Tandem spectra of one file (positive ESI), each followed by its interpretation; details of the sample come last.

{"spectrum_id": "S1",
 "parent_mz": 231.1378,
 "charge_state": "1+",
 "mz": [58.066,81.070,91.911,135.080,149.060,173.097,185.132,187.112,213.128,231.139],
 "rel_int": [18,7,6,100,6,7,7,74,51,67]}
Ion formula C15H19O2+; adduct and structure open. (p = 1.00). RT 333 s.
Peaks: 81.070: C6H9+ (C9H10O2 lost); 135.080: C9H11O+ (C6H8O lost); 149.060: C9H9O2+ (C6H10 lost); 173.097: C12H13O+ (C3H6O lost); 185.132: C14H17+ (CH2O2 lost); 187.112: C13H15O+ (C2H4O lost); 213.128: C15H17O+ (H2O lost); 231.139: C15H19O2+ precursor

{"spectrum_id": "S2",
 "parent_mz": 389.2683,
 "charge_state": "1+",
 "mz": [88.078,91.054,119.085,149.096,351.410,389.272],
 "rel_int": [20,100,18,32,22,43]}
Ion formula C24H37O4+; adduct and structure open. (p = 0.91). RT 334 s.
Candidates for C24H36O4 [M+H]+, with the chance of each: CC(C)CC(CC=C1CC(CO)(COCc2ccccc2)OC1=O)CC(C)C 12%; CC(C)C(CC=C1C(=O)OC(CO)(COCc2ccccc2)C1(C)C)C(C)C 4%; something else 84%
Peaks: 91.054: C7H7+; 119.085: C9H11+; 149.096: C10H13O+; 389.272: C24H37O4+ precursor

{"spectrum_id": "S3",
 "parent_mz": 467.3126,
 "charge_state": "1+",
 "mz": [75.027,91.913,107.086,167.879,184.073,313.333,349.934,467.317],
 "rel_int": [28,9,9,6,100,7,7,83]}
Unassigned. RT 330 s.

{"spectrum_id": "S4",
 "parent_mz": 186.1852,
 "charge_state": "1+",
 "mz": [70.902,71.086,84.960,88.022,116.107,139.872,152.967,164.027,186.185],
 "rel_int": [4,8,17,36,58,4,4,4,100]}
Likely formula C11H23NO ([M+H]+, ion C11H24NO+). (p = 0.98). RT 335 s.
Candidates for C11H23NO [M+H]+, with the chance of each: CCC(C)CNC(=O)C(C)C(C)C (in silico) 12%; N-[(2S)-2-methylbutyl]hexanamide, CCCCCC(=O)NCC(C)CC 8%; 3-methyl-N-(2-methylbutyl)pentanamide, CCC(C)CNC(=O)CC(C)CC 8%; N-pentylhexanamide, CCCCCNC(=O)CCCCC 7%; something else 65%
Peaks: 71.086: C5H11+ (C6H13NO lost); 116.107: C6H14NO+ (C5H10 lost); 186.185: C11H24NO+ precursor

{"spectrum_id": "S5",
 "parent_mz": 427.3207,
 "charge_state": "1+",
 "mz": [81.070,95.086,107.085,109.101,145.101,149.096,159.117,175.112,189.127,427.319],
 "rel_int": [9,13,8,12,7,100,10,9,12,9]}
Ion formula C28H43O3+; adduct and structure open. (p = 1.00). RT 329 s.
Peaks: 81.070: C6H9+; 95.086: C7H11+; 107.085: C8H11+; 109.101: C8H13+; 145.101: C11H13+; 149.096: C10H13O+; 159.117: C12H15+; 175.112: C12H15O+; 189.127: C13H17O+; 427.319: C28H43O3+ precursor

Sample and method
Sample origin: Rattus norvegicus
Instrument: Q Exactive
Preparation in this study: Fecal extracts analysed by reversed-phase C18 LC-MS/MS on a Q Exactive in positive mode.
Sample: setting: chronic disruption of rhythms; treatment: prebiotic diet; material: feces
Data set: ONR Primary - Rat - fecal
Repository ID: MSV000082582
